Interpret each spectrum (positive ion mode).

{"Spectrum": "S1", "Pepmass": 367.2998, "Z": "1+", "msms": [[367.2990, 100, "C26H39O+ (precursor)"], [187.1481, 45, "C14H19+"], [175.1487, 37, "C13H19+"], [159.1168, 37, "C12H15+"], [121.1010, 22, "C9H13+"], [95.0856, 22, "C7H11+"], [349.2910, 20], [147.1168, 19, "C11H15+"], [93.0695, 17, "C7H9+"], [199.1487, 17, "C15H19+"], [119.0859, 16, "C9H11+"], [81.0700, 15, "C6H9+"], [109.1011, 14, "C8H13+"], [188.1510, 13], [135.1168, 11, "C10H15+"], [173.1329, 11, "C13H17+"], [149.1330, 11, "C11H17+"], [312.7951, 10], [145.1011, 10, "C11H13+"], [157.1011, 10, "C12H13+"], [67.0549, 9, "C5H7+"]]}
-> Ion formula probably C26H39O+. Confidence 0.77. Elutes at 5.5 min.
Candidates for C26H38O [M+H]+, with the chance of each: CC(=O)C12CC=CCC1CC1C3CC=C4CC(C)CCC4(C)C3CCC12C, p=10% | CC1=C(C=CC2=CC(=O)CC(C3=C(C)CCCC3(C)C)C2)C(C)(C)CCC1, p=5% | something else, p=85%

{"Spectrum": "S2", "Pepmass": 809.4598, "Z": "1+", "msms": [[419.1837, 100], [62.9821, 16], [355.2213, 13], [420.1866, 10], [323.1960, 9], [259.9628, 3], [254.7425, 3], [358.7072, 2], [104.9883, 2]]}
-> No confident match or formula. Elutes at 5.4 min.

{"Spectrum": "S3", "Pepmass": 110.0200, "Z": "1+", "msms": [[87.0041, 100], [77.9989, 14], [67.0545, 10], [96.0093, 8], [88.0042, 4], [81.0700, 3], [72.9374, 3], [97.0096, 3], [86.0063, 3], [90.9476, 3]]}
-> Unknown. Elutes at 5.6 min.

{"Spectrum": "S4", "Pepmass": 425.3409, "Z": "1+", "msms": [[95.0855, 100, "C7H11+"], [425.3463, 81, "C29H45O2+ (precursor)"], [121.1011, 79, "C9H13+"], [107.0854, 66, "C8H11+"], [119.0854, 64, "C9H11+"], [133.1010, 62, "C10H13+"], [81.0699, 62, "C6H9+"], [109.1012, 62, "C8H13+"], [135.1166, 57, "C10H15+"], [147.1172, 56, "C11H15+"], [159.1168, 55, "C12H15+"], [161.1326, 54, "C12H17+"], [173.1329, 50, "C13H17+"], [149.1323, 48, "C11H17+"], [189.1640, 46, "C14H21+"], [145.1011, 45, "C11H13+"], [175.1486, 45, "C13H19+"], [93.0697, 44, "C7H9+"], [187.1484, 44, "C14H19+"], [105.0698, 42, "C8H9+"], [203.1797, 39, "C15H23+"], [163.1481, 36, "C12H19+"], [177.1638, 36, "C13H21+"], [149.0962, 34, "C10H13O+"], [123.1168, 30, "C9H15+"], [201.1638, 29, "C15H21+"], [123.0806, 24, "C8H11O+"], [285.2425, 23]]}
-> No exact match. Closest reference: a known compound, CC(=CCCC(C)C1CCC2(C)C3=CCC4C(C)(C)C(=O)CCC4(C)C3CCC12C)C(=O)O ([M+H]+ 455.3520), shifted by -30.0106 (-CH2O). That gives C29H44O2 ([M+H]+). The link is tentative. Elutes at 5.5 min.

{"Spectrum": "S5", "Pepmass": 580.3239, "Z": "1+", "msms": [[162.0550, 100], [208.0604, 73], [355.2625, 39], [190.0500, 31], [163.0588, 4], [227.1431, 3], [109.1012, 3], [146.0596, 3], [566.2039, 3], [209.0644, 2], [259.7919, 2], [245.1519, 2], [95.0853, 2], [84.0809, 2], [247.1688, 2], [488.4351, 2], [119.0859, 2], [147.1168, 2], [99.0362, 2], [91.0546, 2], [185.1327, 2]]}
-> Unassigned. Elutes at 5.6 min.

{"Spectrum": "S6", "Pepmass": 401.3412, "Z": "1+", "msms": [[255.2103, 100, "C19H27+"], [81.0701, 72, "C6H9+"], [401.3410, 51, "C27H45O2+ (precursor)"], [273.2213, 30, "C19H29O+"], [159.1169, 25, "C12H15+"], [147.1170, 22, "C11H15+"], [99.0805, 21, "C6H11O+"], [95.0856, 20, "C7H11+"], [71.0859, 19, "C5H11+"], [383.3309, 11, "C27H43O+ (H2O lost)"], [161.1321, 11, "C12H17+"], [173.1326, 11, "C13H17+"], [149.1329, 11, "C11H17+"], [107.0854, 10, "C8H11+"], [69.0702, 9, "C5H9+"], [199.1485, 9, "C15H19+"], [109.1012, 8, "C8H13+"], [135.1169, 8, "C10H15+"], [256.2142, 7], [119.0856, 6, "C9H11+"], [121.1016, 6, "C9H13+"], [145.1007, 6, "C11H13+"], [67.0546, 6, "C5H7+"], [187.1479, 5, "C14H19+"], [55.0547, 5, "C4H7+"], [149.0979, 5], [52.0310, 4]]}
-> Ion formula C27H45O2+; adduct and structure open. Confidence 1.00. Elutes at 5.5 min.

{"Spectrum": "S7", "Pepmass": 285.2421, "Z": "1+", "msms": [[285.2430, 100, "C17H33O3+ (precursor)"], [57.0704, 39, "C4H9+"], [71.0859, 36, "C5H11+"], [85.1011, 27, "C6H13+"], [95.0855, 14, "C7H11+"], [81.0701, 12, "C6H9+"], [109.1011, 12, "C8H13+"], [83.0856, 10, "C6H11+"], [107.0858, 9, "C8H11+"], [97.1012, 7, "C7H13+"], [69.0702, 6, "C5H9+"], [188.9360, 6], [57.0340, 6, "C3H5O+"]]}
-> Ion formula C17H33O3+; adduct and structure open. Confidence 1.00. Elutes at 5.6 min.

{"Spectrum": "S8", "Pepmass": 582.3407, "Z": "1+", "msms": [[146.0600, 100, "C9H8NO+"], [192.0654, 68, "C10H10NO3+"], [174.0547, 43, "C10H8NO2+"], [147.1167, 6, "C11H15+"], [81.0699, 5, "C6H9+"], [95.0854, 4, "C7H11+"], [525.8311, 4], [572.3088, 4], [51.9010, 3], [92.1051, 3], [59.8870, 3]]}
-> Likely formula C34H47NO7 ([M+H]+, ion C34H48NO7+). Likely class: Steroids and steroid derivatives. Confidence 0.95. Elutes at 5.5 min.
Candidates for C34H47NO7 [M+H]+, with the chance of each: CC(CCC(=O)O)C1CCC2C3C(O)CC4CC(OC(=O)CC5C(=O)Nc6ccccc65)CCC4(C)C3CC(O)C12C (in silico), p=17% | something else, p=83%

{"Spectrum": "S9", "Pepmass": 397.3467, "Z": "1+", "msms": [[119.0855, 100, "C9H11+"], [109.1013, 38, "C8H13+"], [95.0857, 33, "C7H11+"], [397.3488, 32, "C28H45O+ (precursor)"], [81.0701, 32, "C6H9+"], [107.0854, 30, "C8H11+"], [133.1014, 17, "C10H13+"], [121.1013, 16, "C9H13+"], [159.1171, 15, "C12H15+"], [135.1172, 15, "C10H15+"], [255.2105, 14, "C19H27+"], [145.1014, 13, "C11H13+"], [69.0702, 12, "C5H9+"], [93.0700, 12, "C7H9+"], [147.1172, 12, "C11H15+"], [187.1479, 12, "C14H19+"], [161.1325, 11, "C12H17+"], [227.1808, 11], [173.1322, 10, "C13H17+"], [149.1326, 10, "C11H17+"], [315.2285, 10], [123.1165, 9, "C9H15+"], [135.0793, 9], [67.0547, 8, "C5H7+"], [241.1965, 8], [310.1534, 8], [215.1780, 8], [170.1051, 8]]}
-> Ion formula C28H45O+; adduct and structure open. Likely class: Steroids and steroid derivatives. Confidence 1.00. Elutes at 5.5 min.

{"Spectrum": "S10", "Pepmass": 382.3313, "Z": "1+", "msms": [[382.3314, 100, "C23H44NO3+ (precursor)"], [102.0913, 39, "C5H12NO+"], [104.1069, 28, "C5H14NO+"], [81.0700, 10, "C6H9+"], [95.0855, 8, "C7H11+"], [67.0545, 5, "C5H7+"], [109.1016, 4, "C8H13+"], [60.0812, 3, "C3H10N+"], [107.0854, 3, "C8H11+"], [135.1167, 2, "C10H15+"], [93.0699, 2, "C7H9+"], [149.1325, 1], [173.1320, 1], [131.0854, 1], [159.1167, 1], [69.0701, 1], [133.1008, 1], [79.0544, 1], [137.1320, 1], [149.0959, 1]]}
-> Ion formula C23H44NO3+; adduct and structure open. Likely class: Fatty Acyls. Confidence 1.00. Elutes at 5.6 min.

{"Spectrum": "S11", "Pepmass": 325.2525, "Z": "1+", "msms": [[325.2523, 100, "C23H33O+ (precursor)"], [147.1168, 76, "C11H15+"], [145.1010, 31, "C11H13+"], [307.2420, 21, "C23H31+ (H2O lost)"], [105.0701, 11, "C8H9+"], [199.1479, 10, "C15H19+"], [95.0854, 10, "C7H11+"], [107.0854, 10, "C8H11+"], [215.1795, 9, "C16H23+"], [161.1324, 9, "C12H17+"], [109.1010, 9, "C8H13+"], [213.1633, 8, "C16H21+"], [159.1166, 8, "C12H15+"], [81.0700, 8, "C6H9+"], [165.1273, 7, "C11H17O+"], [197.1317, 7, "C15H17+"], [121.1011, 7, "C9H13+"], [133.1011, 6, "C10H13+"], [119.0857, 6, "C9H11+"], [255.2104, 6, "C19H27+ (C4H6O lost)"], [211.1479, 4, "C16H19+"], [93.0699, 3, "C7H9+"], [91.0542, 3, "C7H7+"], [131.0853, 3, "C10H11+"], [67.0545, 3], [251.1786, 3], [201.1640, 3], [157.1006, 3]]}
-> Ion formula C23H33O+; adduct and structure open. Confidence 0.99. Elutes at 5.5 min.

{"Spectrum": "S12", "Pepmass": 388.3060, "Z": "1+", "msms": [[132.0656, 100, "C5H10NO3+"], [86.0600, 54, "C4H8NO+"], [388.3045, 43, "C21H42NO5+ (precursor)"], [370.2968, 16, "C21H40NO4+ (H2O lost)"], [88.0761, 16, "C4H10NO+"], [90.0554, 15, "C3H8NO2+"], [58.0657, 11, "C3H8N+"], [69.0702, 6, "C5H9+"], [104.0710, 6, "C4H10NO2+"], [95.0856, 6, "C7H11+"], [81.0704, 6, "C6H9+"], [324.2915, 5], [109.1015, 5, "C8H13+"], [121.1017, 4], [102.0552, 4], [93.0700, 3], [105.0700, 3], [184.8085, 3], [114.0920, 3], [213.8468, 3], [70.0652, 3], [119.0851, 3], [300.0920, 3], [56.0499, 3], [74.0608, 3], [276.1498, 3], [133.1017, 3], [123.0444, 3]]}
-> Likely formula C21H41NO5 ([M+H]+, ion C21H42NO5+). Confidence 0.82. Elutes at 5.6 min.

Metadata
Sample origin: Mus musculus
MS platform: Q Exactive
Material: stool
Extract: methanol-water (1:1)
Time: pre sleep deprivation
Treatment: MV
Strain: C57BL/6N
Sleep: sleep deprivation
Method: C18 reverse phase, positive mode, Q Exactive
Latitude and longitude as deposited: 42.06 N, 87.67 W
Dataset: ONR Primary - Stool
